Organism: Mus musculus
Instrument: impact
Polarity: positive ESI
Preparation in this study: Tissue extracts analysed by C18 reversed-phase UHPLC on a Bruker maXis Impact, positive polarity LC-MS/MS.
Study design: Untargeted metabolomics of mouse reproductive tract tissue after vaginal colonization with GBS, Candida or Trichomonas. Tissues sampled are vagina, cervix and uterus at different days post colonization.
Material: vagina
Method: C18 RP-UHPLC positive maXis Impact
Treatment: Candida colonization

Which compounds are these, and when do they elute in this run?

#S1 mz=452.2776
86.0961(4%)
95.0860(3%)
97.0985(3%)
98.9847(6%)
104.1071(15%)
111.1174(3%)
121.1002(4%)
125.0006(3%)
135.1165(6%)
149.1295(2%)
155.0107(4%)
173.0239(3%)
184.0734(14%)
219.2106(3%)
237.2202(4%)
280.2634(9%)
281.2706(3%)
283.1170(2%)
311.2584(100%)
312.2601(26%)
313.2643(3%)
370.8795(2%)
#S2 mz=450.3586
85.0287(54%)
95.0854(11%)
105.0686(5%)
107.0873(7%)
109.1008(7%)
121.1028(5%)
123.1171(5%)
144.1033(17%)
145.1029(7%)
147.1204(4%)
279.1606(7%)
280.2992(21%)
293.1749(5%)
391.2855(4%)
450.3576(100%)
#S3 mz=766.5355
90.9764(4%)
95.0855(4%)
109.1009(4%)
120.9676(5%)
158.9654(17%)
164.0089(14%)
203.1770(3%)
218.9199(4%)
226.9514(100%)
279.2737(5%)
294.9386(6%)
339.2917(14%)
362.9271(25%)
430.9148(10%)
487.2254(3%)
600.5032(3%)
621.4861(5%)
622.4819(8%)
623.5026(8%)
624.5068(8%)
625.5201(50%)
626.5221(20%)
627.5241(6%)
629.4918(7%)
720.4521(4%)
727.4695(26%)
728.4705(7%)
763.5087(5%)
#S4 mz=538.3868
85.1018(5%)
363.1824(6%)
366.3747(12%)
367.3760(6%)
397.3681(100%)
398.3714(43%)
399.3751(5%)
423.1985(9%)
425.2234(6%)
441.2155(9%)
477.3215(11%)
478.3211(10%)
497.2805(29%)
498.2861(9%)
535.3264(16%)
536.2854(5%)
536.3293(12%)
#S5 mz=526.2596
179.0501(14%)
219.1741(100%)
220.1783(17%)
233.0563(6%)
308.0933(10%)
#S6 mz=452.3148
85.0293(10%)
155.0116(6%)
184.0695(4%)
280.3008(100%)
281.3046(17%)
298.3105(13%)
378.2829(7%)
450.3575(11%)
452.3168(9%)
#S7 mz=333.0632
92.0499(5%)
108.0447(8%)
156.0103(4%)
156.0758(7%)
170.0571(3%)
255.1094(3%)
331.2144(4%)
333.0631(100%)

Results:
S1 (452.2776): Composition C21H43NO7P+; not identified further. Class: Glycerophospholipids. tR 6.0 min.
Assigned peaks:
98.9847: H4O4P+
104.1071: C5H14NO+
135.1165: C10H15+
155.0107: C3H8O5P+
184.0734: C5H15NO4P+
280.2634: C18H34NO+
311.2584: C19H35O3+
S2 (450.3586): Fragments are those of a acylcarnitine. Mass fits CAR 20:3, C27H47NO4, as [M+H]+. The chain is known only by its carbons and double bonds. tR 6.8 min.
Assigned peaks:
85.0287: C4H5O2+
95.0854: C7H11+
109.1008: C8H13+
123.1171: C9H15+
279.1606: C16H23O4+
293.1749: C17H25O4+
391.2855: C24H39O4+ (loss of C3H9N)
450.3576: precursor
S3 (766.5355): PE 38:5, C43H76NO8P, [M+H]+; phosphatidylethanolamine by its class-specific fragments. Only the total of carbons and double bonds is known. tR 12.2 min.
Assigned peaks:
339.2917: C24H37N+•
621.4861: C34H70O7P+
622.4819: C33H69NO7P+
625.5201: C41H69O4+
629.4918: C36H70O6P+
S4 (538.3868): Level 3: LPE 22:0 | C27H56NO7P | [M+H]+. tR 8.3 min.
Assigned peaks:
85.1018: C6H13+
366.3747: C24H48NO+
397.3681: C25H49O3+
S5 (526.2596): Likely formula C25H39N3O7S ([M+H]+, ion C25H40N3O7S+). tR 4.6 min.
Assigned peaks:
179.0501: C13H7O+
219.1741: C15H23O+
233.0563: C11H9N2O4+
Structure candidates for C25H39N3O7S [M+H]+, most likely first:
CC(C)(C)c1cc(CSCC(NC(=O)CCC(N)C(=O)O)C(=O)NCC(=O)O)cc(C(C)(C)C)c1O, p=30%
something else, p=70%
S6 (452.3148): [M+H]+ of LPE O-17:1, C22H46NO6P. tR 6.9 min.
Assigned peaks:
85.0293: C4H5O2+
155.0116: C3H8O5P+
280.3008: C19H38N+
298.3105: C19H40NO+
452.3168: precursor
S7 (333.0632): Likely formula C12H14N4O4S ([M+Na]+, ion C12H14N4NaO4S+). tR 3.9 min.
Assigned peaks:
92.0499: C6H6N+
108.0447: C6H6NO+
333.0631: precursor
Structure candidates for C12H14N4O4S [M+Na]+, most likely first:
Sulfadimethoxine, COc1cc(NS(=O)(=O)c2ccc(N)cc2)nc(OC)n1, p=23%
Sulfadoxine, COc1ncnc(NS(=O)(=O)c2ccc(N)cc2)c1OC, p=14%
something else, p=63%
